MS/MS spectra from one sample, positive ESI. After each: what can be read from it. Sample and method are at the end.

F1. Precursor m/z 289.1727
144.0638 339 C6H10NO3+
158.0792 81 C7H12NO3+
159.0631 63 C7H11O4+
176.0896 999 C7H14NO4+
229.0943 35
257.0886 33
257.1247 33
271.1053 53
Result: Likely formula C13H24N2O5 ([M+H]+, ion C13H25N2O5+). Likely class: Carboxylic acids and derivatives. Confidence 0.92. Retention 3.0 min.

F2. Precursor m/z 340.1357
203.1042 156 C13H15O2+
208.1167 442
220.0936 270 C12H14NO3+
234.1092 237 C13H16NO3+
248.0878 210
248.1237 132
250.1269 346
262.1037 367 C14H16NO4+ (C2H6O3 lost)
262.1394 178
266.0981 141
266.1715 320
276.0831 164 C14H14NO5+ (C2H8O2 lost)
276.1180 153
280.1147 293 C14H18NO5+ (C2H4O2 lost)
280.1360 237
280.1514 230
290.0984 228 C15H16NO5+ (CH6O2 lost)
290.1343 136
294.0934 162 C14H16NO6+ (C2H6O lost)
294.1289 189
308.0743 136
308.1090 517 C15H18NO6+ (CH4O lost)
308.1459 169
322.1243 517 C16H20NO6+ (H2O lost)
322.1587 230
322.1961 175
326.1199 187 C15H20NO7+ (CH2 lost)
340.1349 999 C16H22NO7+ (precursor)
Result: Likely formula C16H21NO7 ([M+H]+, ion C16H22NO7+). Confidence 0.91. Retention 3.4 min.

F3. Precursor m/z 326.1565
133.0995 89 C10H13+
140.0688 79 C7H10NO2+
161.0940 127 C11H13O+
166.0842 124 C9H12NO2+
175.1096 131 C12H15O+
202.1199 113 C13H16NO+
203.1041 114 C13H15O2+
206.1149 79 C12H16NO2+
207.1355 132 C13H19O2+
220.0939 104 C12H14NO3+
220.1302 103 C13H18NO2+
234.1091 83 C13H16NO3+ (C3H8O3 lost)
234.1457 103 C14H20NO2+ (C2H4O4 lost)
248.0883 115 C13H14NO4+ (C3H10O2 lost)
248.1246 158 C14H18NO3+ (C2H6O3 lost)
262.1402 138 C15H20NO3+ (CH2O2 + H2O lost)
266.0987 116 C13H16NO5+ (C3H8O lost)
266.1333 81
276.0832 96
276.1189 106 C15H18NO4+ (CH6O2 lost)
280.1140 81 C14H18NO5+ (C2H6O lost)
280.1508 801 C15H22NO4+ (CH2O2 lost)
294.0938 187
294.1288 161
308.1086 175
308.1440 163
308.1806 110
326.1544 999 C16H24NO6+ (precursor)
Result: Likely formula C16H23NO6 ([M+H]+, ion C16H24NO6+). Confidence 0.93. Retention 3.4 min.
Candidates for C16H23NO6 [M+H]+, with the chance of each: COC(=O)CC1C(C(C)=CC=CC(C)C(=O)O)CNC1C(=O)O (in silico) (9%); CC(=CC=CC(C)(C)C(=O)O)C1CNC(C(=O)O)C1CC(=O)O (6%); COC(=O)C(C)C=CC=C(C)C1CNC(C(=O)O)C1CC(=O)O (in silico) (3%); other (82%)

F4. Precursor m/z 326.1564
165.0889 36 C10H13O2+
174.0892 63 C11H12NO+
175.0733 63 C11H11O2+
192.0993 54 C11H14NO2+
202.0836 53
206.1150 84 C12H16NO2+
207.0990 76 C12H15O3+
208.1161 37 C8H18NO5+
220.0936 51 C12H14NO3+
234.0736 36
234.1094 73 C13H16NO3+ (C3H8O3 lost)
248.0881 60 C13H14NO4+ (C3H10O2 lost)
248.1249 64 C14H18NO3+ (C2H6O3 lost)
252.1196 76 C13H18NO4+ (C3H6O2 lost)
252.1557 43 C14H22NO3+ (C2H2O3 lost)
262.1036 39 C14H16NO4+ (C2H8O2 lost)
266.0985 61 C13H16NO5+ (C3H8O lost)
266.1352 195 C14H20NO4+ (C2H4O2 lost)
276.0831 37
276.1193 78 C15H18NO4+ (CH6O2 lost)
280.1140 63 C14H18NO5+ (C2H6O lost)
294.0945 99
294.1125 38
294.1280 79
308.1083 109
308.1439 101
308.1814 113
326.1554 999 C16H24NO6+ (precursor)
Result: The ion is C16H24NO6+. Confidence 0.97. Retention 3.0 min.

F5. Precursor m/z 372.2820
129.0894 14 C7H13O2+
146.1158 67 C7H16NO2+
209.1623 31 C12H21N2O+
227.1726 71 C12H23N2O2+
241.1880 17 C13H25N2O2+
242.1720 254 C13H24NO3+
259.1984 196 C13H27N2O3+
322.2450 16 C18H32N3O2+ (CH6O2 lost)
340.2554 19 C18H34N3O3+ (CH4O lost)
354.2708 43 C19H36N3O3+ (H2O lost)
355.2548 123 C19H35N2O4+ (NH3 lost)
372.2809 999 C19H38N3O4+ (precursor)
Result: Likely formula C19H37N3O4 ([M+H]+, ion C19H38N3O4+). Confidence 0.98. Retention 3.3 min.
Candidates for C19H37N3O4 [M+H]+, with the chance of each: COC(=O)CCCCCNC(=O)CCCCCNC(=O)CCCCCN (in silico) (21%); other (79%)

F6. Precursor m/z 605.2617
144.0638 461 C6H10NO3+
158.0791 71 C7H12NO3+
159.0632 64 C7H11O4+
176.0895 999 C7H14NO4+
182.0790 95 C9H12NO3+
210.0735 68 C10H12NO4+
242.0992 117 C11H16NO5+
255.0943 55 C11H15N2O5+
269.1099 84 C12H17N2O5+
270.0938 121 C12H16NO6+
287.1205 64 C12H19N2O6+
302.1195 100 C13H20NO7+
319.1460 583 C13H23N2O7+
462.2028 450 C19H32N3O10+
525.2813 38
605.2610 544 C25H41N4O13+ (precursor)
Result: Likely formula C25H40N4O13 ([M+H]+, ion C25H41N4O13+). Confidence 0.97. Retention 3.2 min.
Candidates for C25H40N4O13 [M+H]+, with the chance of each: COC(=O)CCC(NC(=O)CCC(NC(=O)CCC(NC(=O)CCC(N)C(=O)OC)C(=O)OC)C(=O)OC)C(=O)OC (in silico) (15%); other (85%)

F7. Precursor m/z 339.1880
234.1095 13 C13H16NO3+
251.1359 243 C13H19N2O3+ (C4H8O2 lost)
255.0943 10
261.1212 10
264.1437 15
265.1514 71 C14H21N2O3+ (C3H6O2 lost)
275.1001 13
279.1320 11
293.1471 25 C15H21N2O4+ (C2H6O lost)
307.1256 36
307.1620 11
309.1407 73 C15H21N2O5+ (C2H6 lost)
321.1437 17
324.1641 313 C16H24N2O5+•
339.1873 999 C17H27N2O5+ (precursor)
Result: Tentative composition C17H27N2O5+. Confidence 0.79. Retention 3.3 min.

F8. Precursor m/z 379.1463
148.0378 47 C8H6NO2+
201.0885 39 C13H13O2+
227.1041 50 C15H15O2+
241.0829 42 C15H13O3+
241.1188 46 C16H17O2+
255.0976 66 C16H15O3+
273.1085 45 C16H17O4+
273.1206 39 C15H17N2O3+
283.0931 44 C17H15O4+ (CH8N2O3 lost)
287.0874 38 C16H15O5+ (C2H8N2O2 lost)
301.1149 79 C16H17N2O4+ (C2H6O3 lost)
305.1092 46 C15H17N2O5+ (C3H6O2 lost)
315.1192 59
319.1284 125
319.1619 38
329.1087 74 C17H17N2O5+ (CH6O2 lost)
333.1301 42
333.1412 57 C17H21N2O5+ (CH2O2 lost)
335.1565 47 C17H23N2O5+ (CO2 lost)
338.1178 96
338.1578 38
343.1144 41
347.1208 271 C17H19N2O6+ (CH4O lost)
347.1566 129
361.1346 244 C18H21N2O6+ (H2O lost)
361.1744 121
362.1168 56
379.1458 999 C18H23N2O7+ (precursor)
Result: Tentative composition C18H23N2O7+. Confidence 0.72. Retention 3.1 min.

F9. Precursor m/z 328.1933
130.0847 57
131.0688 55 C6H11O3+
133.0844 593 C6H13O3+
161.0789 331 C7H13O4+
163.0946 53 C7H15O4+
175.0945 60 C8H15O4+
177.1099 275 C8H17O4+
194.1148 34
205.1046 43
208.0941 46
222.1098 39
223.1150 65 C9H19O6+
228.1566 40 C12H22NO3+
249.1301 50 C11H21O6+ (C2H9NO2 lost)
250.1044 49
250.1403 35
251.1460 39
254.1354 60
254.1716 77
267.1409 66 C11H23O7+ (C2H7NO lost)
268.1147 37
278.0988 45
296.1092 90
310.1241 68
310.1589 66
310.1953 53
311.1092 35
311.1664 999 C13H27O8+ (NH3 lost)
Result: The ion is C13H30NO8+. Confidence 0.98. Retention 3.0 min.

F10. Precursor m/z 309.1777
120.0794 64 C8H10N+
133.0996 164 C10H13+
135.1152 106 C10H15+
136.0740 398 C8H10NO+
137.0580 121 C8H9O2+
161.0939 69 C11H13O+
179.0681 422 C10H11O3+
180.1000 55 C10H14NO2+
189.0886 83 C12H13O2+
192.0993 61 C11H14NO2+
196.0943 838 C10H14NO3+
203.1039 81 C13H15O2+
204.0991 61 C12H14NO2+
206.1150 84 C12H16NO2+
217.1195 59 C14H17O2+ (C2H8N2O2 lost)
231.0984 88 C14H15O3+ (C2H10N2O lost)
231.1101 70 C13H15N2O2+ (C3H10O2 lost)
232.0938 69 C13H14NO3+ (C3H11NO lost)
245.1126 56
249.1205 160 C13H17N2O3+ (C3H8O lost)
250.1042 261 C13H16NO4+ (C3H9N lost)
259.1055 58
264.1199 63 C14H18NO4+ (C2H7N lost)
277.1144 252
277.1513 229 C15H21N2O3+ (CH4O lost)
291.1328 117
292.1133 59
309.1768 999 C16H25N2O4+ (precursor)
Result: Likely formula C16H24N2O4 ([M+H]+, ion C16H25N2O4+). Confidence 0.72. Retention 3.4 min.

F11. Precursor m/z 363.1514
213.0995 101 C13H13N2O+
214.1074 57
287.1355 999 C16H19N2O3+ (C2H4O3 lost)
303.1320 44
319.1616 36
331.1249 466 C17H19N2O5+ (CH4O lost)
345.1430 76
363.1512 831 C18H23N2O6+ (precursor)
Result: The ion is C18H23N2O6+. Confidence 0.99. Retention 3.1 min.

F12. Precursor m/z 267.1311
120.0794 858 C8H10N+
121.0634 41 C8H9O+
162.0894 54
163.0734 53 C10H11O2+
180.0997 999 C10H14NO2+ (C3H5NO2 lost)
207.1101 288 C11H15N2O2+ (C2H4O2 lost)
235.1037 45
249.1195 38
267.1303 167 C13H19N2O4+ (precursor)
Result: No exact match. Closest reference: 3-hydroxypentanoyl phenylalanine, CCC(O)CC(=O)NC(Cc1ccccc1)C(=O)O ([M+H]+ 266.1387), shifted by +0.9952 (+N -CH). Ion C13H19N2O4+, neutral C13H18N2O4. The formula is firmer than the structure. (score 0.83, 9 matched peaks). Retention 3.1 min.

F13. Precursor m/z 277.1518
200.1044 47 C13H14NO+ (C2H7NO2 lost)
202.1075 61
217.0945 48 C12H13N2O2+ (C3H8O lost)
217.1307 88 C13H17N2O+ (C2H4O2 lost)
230.1021 45
245.0889 32
245.1254 999 C14H17N2O2+ (CH4O lost)
277.1508 610 C15H21N2O3+ (precursor)
Result: Tentative composition C15H21N2O3+. Confidence 0.64. Retention 3.0 min.

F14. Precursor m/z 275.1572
130.0483 38
141.1006 198 C7H13N2O+
146.1158 999 C7H16NO2+
166.0842 218 C9H12NO2+
170.1154 170 C9H16NO2+
183.1104 65 C9H15N2O2+ (C3H8O3 lost)
198.1101 76 C10H16NO3+ (C2H7NO2 lost)
201.1208 131 C9H17N2O3+ (C3H6O2 lost)
212.1255 36
215.0784 35
215.1363 645 C10H19N2O3+ (C2H4O2 lost)
226.1046 180 C11H16NO4+ (CH7NO lost)
243.1310 91 C11H19N2O4+ (CH4O lost)
257.1468 39
258.1302 76 C12H20NO5+ (NH3 lost)
275.1570 110 C12H23N2O5+ (precursor)
Result: Likely formula C12H22N2O5 ([M+H]+, ion C12H23N2O5+). Confidence 0.93. Retention 3.3 min.

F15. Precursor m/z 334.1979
120.0793 5 C8H10N+
130.0847 13 C6H12NO2+
133.0631 6 C9H9O+
176.1411 15 C12H18N+
182.1154 41 C10H16NO2+
187.1058 5
190.1201 10 C12H16NO+
260.1250 6 C15H18NO3+ (C4H10O lost)
274.1039 6
274.1388 10
288.1562 6 C17H22NO3+ (C2H6O lost)
288.1924 13 C18H26NO2+ (CH2O2 lost)
290.2083 7 C18H28NO2+ (CO2 lost)
293.1128 7
293.1464 25
298.1771 6 C19H24NO2+ (2 H2O lost)
299.1086 5
302.0988 8
302.1355 10
302.1712 8 C18H24NO3+ (CH4O lost)
316.1115 13
316.1496 15
316.1869 103 C19H26NO3+ (H2O lost)
334.1970 999 C19H28NO4+ (precursor)
Result: Likely formula C19H27NO4 ([M+H]+, ion C19H28NO4+). Confidence 0.93. Retention 3.2 min.
Candidates for C19H27NO4 [M+H]+, with the chance of each: Drotebanol, COc1ccc2c(c1OC)C13CCN(C)C(C2)C1(O)CCC(O)C3 (51%); C=C1CC(O)C2C(OC(=O)C2N2CCCCC2)C2C(C)C(=O)CC12 (6%); other (43%)

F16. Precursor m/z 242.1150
122.0585 11 C7H8NO+
122.0950 216 C8H12N+
123.0790 11 C8H11O+
126.0535 11 C6H8NO2+
136.0739 12 C8H10NO+
140.0690 14 C7H10NO2+
150.0530 13 C8H8NO2+ (C7H8 lost)
150.0894 23 C9H12NO+ (C6H4O lost)
154.0844 17 C8H12NO2+ (C7H4 lost)
155.1047 9
164.0685 9 C9H10NO2+ (C6H6 lost)
168.0633 10
168.0999 15
178.0476 7
181.0859 9
182.0690 14
182.0789 35
182.0946 8
182.1153 163
196.0942 9
196.1095 14 C14H14N+ (CH2O2 lost)
198.1252 213 C14H16N+ (CO2 lost)
210.0634 9
210.0735 18
210.1099 14
224.1042 79 C15H14NO+ (H2O lost)
224.1617 17
242.1145 999 C15H16NO2+ (precursor)
Result: Formula only (level 4): ion C15H16NO2+; adduct uncertain. Retention 3.1 min.

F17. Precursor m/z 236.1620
150.0895 9
152.1051 31 C9H14NO+ (C5H8O lost)
154.0844 12
164.1050 14 C10H14NO+ (C4H8O lost)
176.1049 18 C11H14NO+ (C3H8O lost)
176.1412 12 C12H18N+ (C2H4O2 lost)
190.1203 23 C12H16NO+ (C2H6O lost)
190.1566 17 C13H20N+ (CH2O2 lost)
194.1516 23 C12H20NO+ (C2H2O lost)
200.1408 13 C14H18N+ (2 H2O lost)
204.0995 33
208.1671 30 C13H22NO+ (CO lost)
218.1159 10
218.1512 300 C14H20NO+ (H2O lost)
236.1614 999 C14H22NO2+ (precursor)
Result: The ion is C14H22NO2+. Confidence 1.00. Retention 3.1 min.

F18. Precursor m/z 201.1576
123.0791 15
124.1106 380 C8H14N+ (C2H7NO2 lost)
129.0530 27
141.0529 33
147.0635 15
152.1051 120 C9H14NO+ (CH7NO lost)
155.1047 20 C9H15O2+ (CH6N2 lost)
169.0476 16
169.1315 94 C9H17N2O+ (CH4O lost)
170.1154 408 C9H16NO2+ (CH5N lost)
201.1572 999 C10H21N2O2+ (precursor)
Result: The ion is C10H21N2O2+. Confidence 0.99. Retention 3.4 min.

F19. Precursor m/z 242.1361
122.0586 47 C7H8NO+
122.0950 999 C8H12N+
123.0789 31
126.0532 31
136.0740 48 C8H10NO+
140.0689 68 C7H10NO2+
150.0531 81
150.0895 105 C9H12NO+ (C3H8O3 lost)
154.0845 51 C8H12NO2+ (C4H8O2 lost)
164.0690 42 C9H10NO2+ (C3H10O2 lost)
168.0635 69 C8H10NO3+ (C4H10O lost)
168.1000 75 C9H14NO2+ (C3H6O2 lost)
178.0478 50
182.0695 33
182.0790 119 C9H12NO3+ (C3H8O lost)
182.1153 752 C10H16NO2+ (C2H4O2 lost)
198.1253 118
210.0734 140
210.1097 69 C11H16NO3+ (CH4O lost)
224.0902 31
224.1044 45
224.1357 37
224.1613 43
242.1359 635 C12H20NO4+ (precursor)
Result: Likely formula C12H19NO4 ([M+H]+, ion C12H20NO4+). Confidence 0.82. Retention 3.1 min.

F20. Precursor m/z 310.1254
125.1058 134
136.0741 90 C8H10NO+
138.0897 764 C8H12NO+
148.0345 91
155.0320 97 C7H7O4+
162.0896 97 C10H12NO+
196.0944 134 C10H14NO3+
197.0980 184
204.0990 154 C12H14NO2+
218.0782 207 C12H12NO3+ (C3H8O3 lost)
218.1144 108 C13H16NO2+ (C2H4O4 lost)
232.0934 255 C13H14NO3+ (C2H6O3 lost)
236.1613 177
246.1086 141 C14H16NO3+ (CH2O2 + H2O lost)
250.1037 240 C13H16NO4+ (C2H4O2 lost)
250.1401 97
260.0883 144 C14H14NO4+ (CH6O2 lost)
260.1250 116
264.1190 164 C14H18NO4+ (CH2O2 lost)
264.1925 112
278.0988 547 C14H16NO5+ (CH4O lost)
278.1350 285
278.1707 249
282.1781 322
292.1139 368 C15H18NO5+ (H2O lost)
292.1497 219
292.1867 131
310.1248 999 C15H20NO6+ (precursor)
Result: The ion is C15H20NO6+. Confidence 1.00. Retention 3.4 min.

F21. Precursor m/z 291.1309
124.0742 36 C7H10NO+
133.0996 43 C10H13+
146.0582 26 C9H8NO+
148.0376 32 C8H6NO2+
162.0891 32 C10H12NO+
169.0840 40 C9H13O3+
170.0872 55
185.0685 37 C11H9N2O+
185.0940 35 C13H13O+
200.1045 55 C13H14NO+ (C2H5NO3 lost)
202.1198 39 C13H16NO+ (C2H3NO3 lost)
212.1043 24 C14H14NO+ (CH5NO3 lost)
215.1152 47 C13H15N2O+ (C2H4O3 lost)
217.0944 39 C12H13N2O2+ (C3H6O2 lost)
227.0559 28
228.0990 54 C14H14NO2+ (CH5NO2 lost)
228.1278 27
230.1146 41 C14H16NO2+ (CH3NO2 lost)
231.0736 58 C12H11N2O3+ (C3H8O lost)
231.0985 27 C14H15O3+ (CH4N2O lost)
231.1101 97 C13H15N2O2+ (C2H4O2 lost)
245.1254 390 C14H17N2O2+ (CH2O2 lost)
246.1093 75 C14H16NO3+ (CH3NO lost)
259.1046 174 C14H15N2O3+ (CH4O lost)
259.1407 49
273.1206 236 C15H17N2O3+ (H2O lost)
274.1039 117 C15H16NO4+ (NH3 lost)
291.1306 999 C15H19N2O4+ (precursor)
Result: The ion is C15H19N2O4+. Confidence 1.00. Retention 3.2 min.

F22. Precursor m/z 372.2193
133.0843 508 C6H13O3+
161.0788 385 C7H13O4+
177.1099 280 C8H17O4+
221.1355 35
249.1300 88
267.1407 63 C11H23O7+
294.0936 32
311.1657 60 C13H27O8+ (C2H7NO lost)
322.0882 38
337.1241 47
354.1509 35
355.1379 43
355.1918 999 C15H31O9+ (NH3 lost)
372.2155 204 C15H34NO9+ (precursor)
Result: Likely formula C15H30O9 ([M+NH4]+, ion C15H34NO9+). Confidence 0.96. Retention 3.3 min.
Candidates for C15H30O9 [M+NH4]+, with the chance of each: O=C(O)CCOCCOCCOCCOCCOCCOCCO (22%); other (78%)

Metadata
Listed for the study as a whole: Synechococcus, environmental samples
Mass spectrometer: Orbitrap Fusion
Preparation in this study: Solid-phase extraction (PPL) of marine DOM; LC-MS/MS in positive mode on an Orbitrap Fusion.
Method: positive mode MS2, Orbitrap Fusion
Material: algal extract diluted in marine DOM
Data set: DOM Interlab-LCMS 2021 - lab20
